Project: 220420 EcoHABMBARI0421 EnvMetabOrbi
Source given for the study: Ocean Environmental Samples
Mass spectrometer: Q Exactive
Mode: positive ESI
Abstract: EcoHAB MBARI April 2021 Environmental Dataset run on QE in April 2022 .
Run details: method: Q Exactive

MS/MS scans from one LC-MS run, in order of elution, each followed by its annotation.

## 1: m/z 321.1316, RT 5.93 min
93.0701 (4) (C7H9+)
95.0858 (5) (C7H11+)
97.0650 (6) (C6H9O+)
105.0700 (5) (C8H9+)
107.0857 (5) (C8H11+)
109.0650 (4) (C7H9O+)
119.0857 (5) (C9H11+)
133.1015 (4) (C10H13+)
135.0806 (5) (C9H11O+)
137.0967 (6) (C9H13O+)
139.1117 (15) (C9H15O+)
145.1014 (4) (C11H13+)
151.0758 (4) (C9H11O2+)
159.1165 (5) (C12H15+)
161.0965 (4) (C11H13O+)
163.0756 (4) (C10H11O2+)
173.0964 (5) (C12H13O+)
179.1073 (4) (C11H15O2+)
187.1116 (5) (C13H15O+)
196.1335 (4)
201.1276 (4) (C14H17O+)
215.1434 (4)
221.1179 (4) (C13H17O3+)
229.1230 (5) (C15H17O2+ (H5NaO4 lost))
233.1151 (26) (C12H18NaO3+ (C3H4O3 lost))
243.1385 (7)
257.1173 (5)
257.1532 (7)
261.1097 (38) (C13H18NaO4+ (C2H4O2 lost))
261.1492 (4)
275.1285 (4)
275.1646 (4)
285.1493 (7)
303.1243 (7)
303.1601 (15)
321.1318 (100) (precursor)
-> C15H22NaO6+; most likely C15H22O6 as [M+Na]+. No structure assigned. Estimated probability 0.90.

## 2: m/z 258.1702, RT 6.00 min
79.0545 (5) (C6H7+)
91.0544 (5) (C7H7+)
93.0700 (18) (C7H9+)
95.0492 (10) (C6H7O+)
105.0700 (21) (C8H9+)
107.0856 (11) (C8H11+)
117.0699 (9) (C9H9+)
119.0857 (9) (C9H11+)
121.0650 (4) (C8H9O+)
121.1013 (45) (C9H13+)
123.0805 (5) (C8H11O+)
130.0779 (8)
135.1169 (10) (C10H15+)
143.0857 (4) (C11H11+)
145.1013 (42) (C11H13+)
148.0884 (9)
163.1119 (71) (C11H15O+ (C2H9NO3 lost))
181.1225 (100) (C11H17O2+ (C2H7NO2 lost))
223.1334 (7) (C13H19O3+ (H2O + NH3 lost))
241.1416 (5)
-> Composition C13H24NO4+; not identified further. Estimated probability 1.00.

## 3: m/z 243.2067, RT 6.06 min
75.0444 (5) (C3H7O2+)
79.0546 (6) (C6H7+)
81.0700 (12) (C6H9+)
83.0857 (6) (C6H11+)
85.0650 (6) (C5H9O+)
91.0543 (5) (C7H7+)
93.0700 (8) (C7H9+)
95.0491 (7) (C6H7O+)
95.0857 (8) (C7H11+)
97.0648 (7) (C6H9O+)
97.1014 (6) (C7H13+)
99.0442 (5) (C5H7O2+)
105.0697 (8) (C8H9+)
107.0857 (7) (C8H11+)
109.0647 (5) (C7H9O+)
111.0440 (9) (C6H7O2+)
119.0857 (9) (C9H11+)
121.1014 (11) (C9H13+)
123.0804 (6) (C8H11O+)
123.1170 (6) (C9H15+)
133.1011 (5) (C10H13+)
137.0961 (6)
147.0806 (6)
149.0963 (5)
151.0756 (12)
161.1324 (13) (C12H17+ (CH10N2O2 lost))
163.1481 (8) (C12H19+ (CH8N2O2 lost))
165.0916 (6)
180.1748 (21) (C12H22N+ (CH5NO2 lost))
187.0524 (7)
189.1274 (6)
207.1381 (8)
208.1698 (7) (C13H22NO+ (H2O + NH3 lost))
225.1475 (9)
226.1804 (100) (C13H24NO2+ (NH3 lost))
243.2075 (5) (precursor)
-> Composition C13H27N2O2+; not identified further. Estimated probability 0.99.

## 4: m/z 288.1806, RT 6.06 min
85.0286 (100) (C4H5O2+)
95.0490 (4) (C6H7O+)
96.0809 (8) (C6H10N+)
97.0649 (5) (C6H9O+)
111.0443 (5) (C6H7O2+)
114.0915 (34) (C6H12NO+)
119.0855 (4) (C9H11+)
121.0650 (6) (C8H9O+)
129.0912 (5) (C7H13O2+)
165.0912 (5)
193.1222 (4) (C12H17O2+ (C2H9NO3 lost))
206.1181 (8) (C12H16NO2+ (C2H10O3 lost))
207.1378 (5) (C13H19O2+ (CH7NO3 lost))
221.1167 (6) (C13H17O3+ (CH9NO2 lost))
224.1284 (14) (C12H18NO3+ (C2H8O2 lost))
228.1597 (6) (C12H22NO3+ (C2H4O2 lost))
229.1434 (10) (C12H21O4+ (C2H5NO lost))
235.1329 (6) (C14H19O3+ (2 H2O + NH3 lost))
239.0909 (4)
253.1436 (15) (C14H21O4+ (H2O + NH3 lost))
256.1545 (16) (C13H22NO4+ (CH4O lost))
271.1526 (6)
-> Composition C14H26NO5+; not identified further. Estimated probability 1.00.

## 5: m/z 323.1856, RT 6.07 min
97.0286 (6) (C5H5O2+)
151.0756 (18) (C9H11O2+)
175.1119 (6) (C12H15O+)
179.0705 (5) (C10H11O3+)
189.1275 (7) (C13H17O+)
207.1382 (8) (C13H19O2+)
217.1229 (6) (C14H17O2+)
235.1331 (100) (C14H19O3+ (C4H8O2 lost))
305.1746 (10) (C18H25O4+ (H2O lost))
323.1847 (59) (precursor)
-> Composition C18H27O5+; not identified further. Estimated probability 1.00.

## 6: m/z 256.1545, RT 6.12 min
85.0286 (19) (C4H5O2+)
95.0856 (13) (C7H11+)
97.0649 (11) (C6H9O+)
107.0856 (13) (C8H11+)
109.0649 (5) (C7H9O+)
111.0443 (4) (C6H7O2+)
113.0962 (5) (C7H13O+)
121.0648 (6) (C8H9O+)
125.0962 (33) (C8H13O+)
137.0963 (33) (C9H13O+)
139.0756 (13) (C8H11O2+)
153.0911 (10) (C9H13O2+)
155.1068 (12) (C9H15O2+)
161.0963 (13) (C11H13O+ (C2H9NO3 lost))
163.0755 (15) (C10H11O2+ (C3H11NO2 lost))
179.1069 (23) (C11H15O2+ (C2H7NO2 lost))
181.0860 (8) (C10H13O3+ (C3H9NO lost))
193.1226 (6) (C12H17O2+ (CH5NO2 lost))
197.1173 (17) (C11H17O3+ (C2H5NO lost))
203.1069 (11) (C13H15O2+ (2 H2O + NH3 lost))
221.1175 (46) (C13H17O3+ (H2O + NH3 lost))
239.1280 (100) (C13H19O4+ (NH3 lost))
-> Composition C13H22NO4+; not identified further. Estimated probability 1.00.

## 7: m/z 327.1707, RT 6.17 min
98.9843 (15)
99.0554 (8) (C4H7N2O+)
107.0492 (8) (C7H7O+)
135.0806 (100) (C9H11O+)
267.1407 (5)
309.2070 (4)
327.1710 (58) (precursor)
-> C19H23N2O3+; most likely C19H22N2O3 as [M+H]+. No structure assigned. Estimated probability 0.91.

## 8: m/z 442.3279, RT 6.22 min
85.0650 (5) (C5H9O+)
88.1122 (12) (C5H14N+)
100.1122 (18) (C6H14N+)
111.0442 (8) (C6H7O2+)
128.0708 (14) (C6H10NO2+)
140.0705 (5) (C7H10NO2+)
170.1541 (61) (C10H20NO+)
182.1542 (24) (C11H20NO+)
198.1490 (100) (C11H20NO2+)
209.1650 (14) (C12H21N2O+)
210.1491 (100) (C12H20NO2+)
227.1756 (8) (C12H23N2O2+)
228.1599 (21) (C12H22NO3+)
245.1863 (22) (C12H25N2O3+)
297.2539 (16) (C17H33N2O2+)
314.2805 (5) (C17H36N3O2+)
336.2288 (8)
337.2125 (30)
355.2233 (11) (C18H31N2O5+ (C5H13N lost))
361.1651 (7)
379.1756 (5)
389.1544 (4)
389.2039 (4)
407.1669 (9)
424.3176 (53) (C23H42N3O4+ (H2O lost))
442.3286 (66) (precursor)
-> C23H44N3O5+; most likely C23H43N3O5 as [M+H]+. No structure assigned. Estimated probability 0.89.

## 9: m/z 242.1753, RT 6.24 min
81.0701 (18) (C6H9+)
83.0858 (7) (C6H11+)
91.0544 (6) (C7H7+)
93.0701 (7) (C7H9+)
95.0857 (28) (C7H11+)
97.0650 (8) (C6H9O+)
105.0700 (11) (C8H9+)
107.0856 (8) (C8H11+)
109.0651 (6) (C7H9O+)
111.0807 (4) (C7H11O+)
119.0856 (20) (C9H11+)
121.1013 (11) (C9H13+)
123.0806 (34) (C8H11O+)
129.0699 (4) (C10H9+)
133.1013 (17) (C10H13+)
135.1170 (11) (C10H15+)
137.0964 (6) (C9H13O+)
137.1326 (15) (C10H17+)
147.1169 (15) (C11H15+ (C2H9NO3 lost))
161.1327 (100) (C12H17+ (CH7NO3 lost))
167.1070 (7) (C10H15O2+ (C3H9NO lost))
171.1170 (23) (C13H15+ (H9NO3 lost))
179.1432 (64) (C12H19O+ (CH5NO2 lost))
189.1275 (42) (C13H17O+ (2 H2O + NH3 lost))
207.1382 (35) (C13H19O2+ (H2O + NH3 lost))
224.1647 (7) (C13H22NO2+ (H2O lost))
225.1488 (37) (C13H21O3+ (NH3 lost))
242.1742 (32) (precursor)
-> Composition C13H24NO3+; not identified further. Estimated probability 0.99.

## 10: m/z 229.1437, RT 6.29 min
81.0701 (10) (C6H9+)
83.0858 (5) (C6H11+)
91.0543 (7) (C7H7+)
93.0700 (5) (C7H9+)
95.0856 (10) (C7H11+)
103.0391 (5) (C4H7O3+)
109.1013 (100) (C8H13+)
111.0807 (5) (C7H11O+)
119.0856 (21) (C9H11+)
137.0962 (15) (C9H13O+ (C3H8O3 lost))
142.1229 (10)
147.1171 (4) (C11H15+ (CH6O4 lost))
155.1069 (21) (C9H15O2+ (C3H6O2 lost))
160.1335 (11)
165.0912 (7) (C10H13O2+ (C2H8O2 lost))
165.1276 (4) (C11H17O+ (CH2O2 + H2O lost))
173.1175 (22) (C9H17O3+ (C3H4O lost))
193.1225 (4) (C12H17O2+ (2 H2O lost))
229.1436 (51) (precursor)
-> C12H21O4+; most likely C12H20O4 as [M+H]+. No structure assigned. Estimated probability 0.89.

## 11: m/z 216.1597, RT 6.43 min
81.0702 (9) (C6H9+)
93.0700 (9) (C7H9+)
97.0649 (5) (C6H9O+)
97.1013 (5) (C7H13+)
111.1170 (4) (C8H15+)
121.1013 (38) (C9H13+ (C2H9NO3 lost))
131.0856 (4) (C10H11+ (CH11NO3 lost))
138.1280 (13) (C9H16N+ (C2H6O3 lost))
139.1119 (34) (C9H15O+ (C2H7NO2 lost))
149.0964 (11) (C10H13O+ (CH9NO2 lost))
156.1385 (9) (C9H18NO+ (C2H4O2 lost))
166.1227 (11) (C10H16NO+ (CH6O2 lost))
181.1222 (4) (C11H17O2+ (H2O + NH3 lost))
184.1334 (100) (C10H18NO2+ (CH4O lost))
-> C11H22NO3+; most likely C11H21NO3 as [M+H]+. No structure assigned. Class: Fatty Acyls. Estimated probability 1.00.

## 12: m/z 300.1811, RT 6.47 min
93.0701 (11) (C7H9+)
95.0857 (9) (C7H11+)
97.0650 (14) (C6H9O+)
98.0602 (5)
107.0857 (7) (C8H11+)
113.0598 (4) (C6H9O2+)
113.0962 (24) (C7H13O+)
136.1124 (7)
137.0962 (4) (C9H13O+)
155.1068 (100) (C9H15O2+)
181.0862 (13) (C10H13O3+)
181.1222 (5) (C11H17O2+)
205.1229 (6) (C13H17O2+ (C2H9NO3 lost))
207.1018 (6) (C12H15O3+ (C3H11NO2 lost))
223.1332 (18) (C13H19O3+ (C2H7NO2 lost))
225.1124 (14) (C12H17O4+ (C3H9NO lost))
247.1333 (7) (C15H19O3+ (2 H2O + NH3 lost))
265.1439 (25) (C15H21O4+ (H2O + NH3 lost))
283.1540 (57) (C15H23O5+ (NH3 lost))
-> C15H26NO5+; most likely C15H22O5 as [M+NH4]+. No structure assigned. Estimated probability 0.98.
